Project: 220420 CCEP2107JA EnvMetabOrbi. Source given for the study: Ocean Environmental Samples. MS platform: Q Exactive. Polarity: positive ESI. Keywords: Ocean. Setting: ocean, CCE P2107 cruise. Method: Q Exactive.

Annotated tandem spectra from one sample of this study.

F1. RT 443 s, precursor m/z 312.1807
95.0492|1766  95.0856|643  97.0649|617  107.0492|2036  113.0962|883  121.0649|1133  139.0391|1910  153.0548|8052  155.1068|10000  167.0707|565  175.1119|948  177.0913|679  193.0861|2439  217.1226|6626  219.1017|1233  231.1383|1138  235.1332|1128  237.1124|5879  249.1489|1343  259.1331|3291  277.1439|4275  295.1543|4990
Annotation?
C16H26NO5+; most likely C16H22O5 as [M+NH4]+. No structure assigned. Confidence 0.96.
Assigned peaks: 295.1543 = C16H23O5+ loss of NH3; 277.1439 = C16H21O4+ loss of H2O + NH3; 259.1331 = C16H19O3+ loss of 2 H2O + NH3; 249.1489 = C15H21O3+ loss of CH5NO2; 237.1124 = C13H17O4+ loss of C3H9NO; 235.1332 = C14H19O3+ loss of C2H7NO2; 231.1383 = C15H19O2+ loss of CH7NO3; 219.1017 = C13H15O3+ loss of C3H11NO2; 217.1226 = C14H17O2+ loss of C2H9NO3; 193.0861 = C11H13O3+; 177.0913 = C11H13O2+; 175.1119 = C12H15O+; 167.0707 = C9H11O3+; 155.1068 = C9H15O2+; 153.0548 = C8H9O3+; 139.0391 = C7H7O3+; 121.0649 = C8H9O+; 113.0962 = C7H13O+; 107.0492 = C7H7O+; 97.0649 = C6H9O+; 95.0856 = C7H11+; 95.0492 = C6H7O+

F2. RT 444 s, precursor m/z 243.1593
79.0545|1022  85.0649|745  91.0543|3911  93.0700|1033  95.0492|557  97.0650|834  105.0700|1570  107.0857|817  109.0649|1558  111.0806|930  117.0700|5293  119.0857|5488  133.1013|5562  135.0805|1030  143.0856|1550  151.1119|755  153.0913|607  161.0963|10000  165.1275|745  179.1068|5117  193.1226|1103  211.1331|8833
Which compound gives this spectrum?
C13H23O4+; most likely C13H22O4 as [M+H]+. No structure assigned. Confidence 0.93.
Assigned peaks: 211.1331 = C12H19O3+ loss of CH4O; 193.1226 = C12H17O2+ loss of CH6O2; 179.1068 = C11H15O2+ loss of C2H8O2; 165.1275 = C11H17O+ loss of C2H6O3; 161.0963 = C11H13O+ loss of C2H10O3; 153.0913 = C9H13O2+ loss of C4H10O2; 151.1119 = C10H15O+ loss of C3H8O3; 143.0856 = C11H11+; 119.0857 = C9H11+; 117.0700 = C9H9+; 111.0806 = C7H11O+; 109.0649 = C7H9O+; 107.0857 = C8H11+; 105.0700 = C8H9+; 97.0650 = C6H9O+; 95.0492 = C6H7O+; 93.0700 = C7H9+; 91.0543 = C7H7+; 85.0649 = C5H9O+; 79.0545 = C6H7+
Structure candidates for C13H22O4 [M+H]+, most likely first: dimethyl undec-3-enedioate, COC(=O)CC=CCCCCCCC(=O)OC 26%; dimethyl 5-methylidenedecanedioate, C=C(CCCCC(=O)OC)CCCC(=O)OC 5%; something else 69%

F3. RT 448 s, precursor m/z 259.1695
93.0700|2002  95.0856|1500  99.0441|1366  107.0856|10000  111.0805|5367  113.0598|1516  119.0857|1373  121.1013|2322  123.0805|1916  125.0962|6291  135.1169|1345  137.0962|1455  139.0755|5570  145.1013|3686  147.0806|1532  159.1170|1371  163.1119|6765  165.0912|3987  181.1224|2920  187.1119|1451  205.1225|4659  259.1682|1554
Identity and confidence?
Composition C17H23O2+; not identified further. Confidence 1.00.
Assigned peaks: 259.1682 = precursor; 205.1225 = C13H17O2+ loss of C4H6; 187.1119 = C13H15O+ loss of C4H8O; 181.1224 = C11H17O2+ loss of C6H6; 165.0912 = C10H13O2+ loss of C7H10; 163.1119 = C11H15O+ loss of C6H8O; 159.1170 = C12H15+; 147.0806 = C10H11O+; 139.0755 = C8H11O2+; 137.0962 = C9H13O+; 135.1169 = C10H15+; 125.0962 = C8H13O+; 123.0805 = C8H11O+; 119.0857 = C9H11+; 113.0598 = C6H9O2+; 111.0805 = C7H11O+; 107.0856 = C8H11+; 99.0441 = C5H7O2+; 95.0856 = C7H11+; 93.0700 = C7H9+

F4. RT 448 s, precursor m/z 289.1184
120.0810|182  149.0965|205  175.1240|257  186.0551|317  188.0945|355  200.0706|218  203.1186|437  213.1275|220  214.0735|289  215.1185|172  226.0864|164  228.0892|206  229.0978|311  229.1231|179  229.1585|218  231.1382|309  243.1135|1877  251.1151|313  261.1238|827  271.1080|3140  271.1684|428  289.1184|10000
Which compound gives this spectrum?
C15H17N2O4+; most likely C15H16N2O4 as [M+H]+. No structure assigned. Confidence 0.97.
Assigned peaks: 289.1184 = precursor; 271.1080 = C15H15N2O3+ loss of H2O; 261.1238 = C14H17N2O3+ loss of CO; 243.1135 = C14H15N2O2+ loss of CH2O2; 229.0978 = C13H13N2O2+ loss of C2H4O2; 226.0864 = C14H12NO2+ loss of CH5NO2; 215.1185 = C13H15N2O+ loss of C2H2O3; 203.1186 = C12H15N2O+ loss of C3H2O3; 200.0706 = C12H10NO2+ loss of C3H7NO2; 188.0945 = C11H12N2O+•; 186.0551 = C11H8NO2+; 175.1240 = C11H15N2+; 149.0965 = C10H13O+; 120.0810 = C8H10N+

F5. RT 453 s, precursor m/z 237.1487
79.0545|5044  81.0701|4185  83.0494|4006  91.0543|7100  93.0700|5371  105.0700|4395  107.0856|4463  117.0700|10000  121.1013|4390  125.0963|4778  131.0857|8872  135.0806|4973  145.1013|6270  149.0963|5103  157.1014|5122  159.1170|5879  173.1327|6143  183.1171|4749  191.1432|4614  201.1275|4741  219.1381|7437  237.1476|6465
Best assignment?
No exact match. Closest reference: Damsin, C=C1C(=O)OC2C1CCC(C)C1CCC(=O)C12C ([M+H]+ 249.1485), shifted by -12.0000 (-C). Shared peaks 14, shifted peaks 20. Ion C14H21O3+, neutral C14H20O3. Treat the relationship as a lead only.
Assigned peaks: 237.1476 = precursor; 219.1381 = C14H19O2+ loss of H2O; 201.1275 = C14H17O+ loss of 2 H2O; 191.1432 = C13H19O+ loss of CH2O2; 183.1171 = C14H15+ loss of 3 H2O; 173.1327 = C13H17+ loss of CH2O2 + H2O; 159.1170 = C12H15+ loss of C2H6O3; 157.1014 = C12H13+ loss of C2H8O3; 149.0963 = C10H13O+ loss of C4H8O2; 125.0963 = C8H13O+; 117.0700 = C9H9+; 107.0856 = C8H11+; 105.0700 = C8H9+; 93.0700 = C7H9+; 91.0543 = C7H7+; 81.0701 = C6H9+; 79.0545 = C6H7+

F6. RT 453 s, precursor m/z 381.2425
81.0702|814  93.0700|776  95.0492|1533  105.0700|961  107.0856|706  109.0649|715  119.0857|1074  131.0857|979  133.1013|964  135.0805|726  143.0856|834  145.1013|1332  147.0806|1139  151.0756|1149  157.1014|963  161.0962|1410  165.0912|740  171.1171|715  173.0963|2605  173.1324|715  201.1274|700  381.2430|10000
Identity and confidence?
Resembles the [M+H]+ spectrum of Gestodene (C#CC1(O)C=CC2C3CCC4=CC(=O)CCC4C3CCC21CC, m/z 311.2006); the precursor differs by +C4H6O. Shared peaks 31, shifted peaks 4. Formula C25H32O3, [M+H]+. Treat the relationship as a lead only.
Assigned peaks: 381.2430 = precursor; 201.1274 = C14H17O+; 173.1324 = C13H17+; 173.0963 = C12H13O+; 171.1171 = C13H15+; 161.0962 = C11H13O+; 157.1014 = C12H13+; 151.0756 = C9H11O2+; 147.0806 = C10H11O+; 143.0856 = C11H11+; 119.0857 = C9H11+; 109.0649 = C7H9O+; 107.0856 = C8H11+; 105.0700 = C8H9+; 93.0700 = C7H9+; 81.0702 = C6H9+

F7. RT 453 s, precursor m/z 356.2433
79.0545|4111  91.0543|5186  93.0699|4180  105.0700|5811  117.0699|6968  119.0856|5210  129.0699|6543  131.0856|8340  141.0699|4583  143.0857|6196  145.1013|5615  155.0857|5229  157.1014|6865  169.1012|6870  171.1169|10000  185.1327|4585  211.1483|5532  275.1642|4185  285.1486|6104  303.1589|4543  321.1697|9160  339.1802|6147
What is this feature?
C19H34NO5+; most likely C19H30O5 as [M+NH4]+. No structure assigned. Confidence 0.94.
Assigned peaks: 275.1642 = C17H23O3+ loss of C2H11NO2; 211.1483 = C16H19+; 185.1327 = C14H17+; 171.1169 = C13H15+; 169.1012 = C13H13+; 157.1014 = C12H13+; 155.0857 = C12H11+; 143.0857 = C11H11+; 141.0699 = C11H9+; 129.0699 = C10H9+; 119.0856 = C9H11+; 117.0699 = C9H9+; 105.0700 = C8H9+; 93.0699 = C7H9+; 91.0543 = C7H7+; 79.0545 = C6H7+

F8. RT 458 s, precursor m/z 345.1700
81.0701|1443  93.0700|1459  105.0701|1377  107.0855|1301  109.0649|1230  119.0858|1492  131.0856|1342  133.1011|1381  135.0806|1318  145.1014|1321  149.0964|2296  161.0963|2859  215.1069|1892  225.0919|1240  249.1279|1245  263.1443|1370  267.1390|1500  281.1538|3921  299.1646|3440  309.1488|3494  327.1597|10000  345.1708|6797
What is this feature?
Composition C20H25O5+; not identified further. Confidence 1.00.
Assigned peaks: 345.1708 = precursor; 327.1597 = C20H23O4+ loss of H2O; 309.1488 = C20H21O3+ loss of 2 H2O; 299.1646 = C19H23O3+ loss of CH2O2; 281.1538 = C19H21O2+ loss of CH2O2 + H2O; 267.1390 = C18H19O2+ loss of C2H6O3; 263.1443 = C19H19O+ loss of CH6O4; 249.1279 = C18H17O+ loss of C2H8O4; 225.0919 = C15H13O2+; 215.1069 = C14H15O2+; 161.0963 = C11H13O+; 149.0964 = C10H13O+; 119.0858 = C9H11+; 109.0649 = C7H9O+; 107.0855 = C8H11+; 105.0701 = C8H9+; 93.0700 = C7H9+; 81.0701 = C6H9+
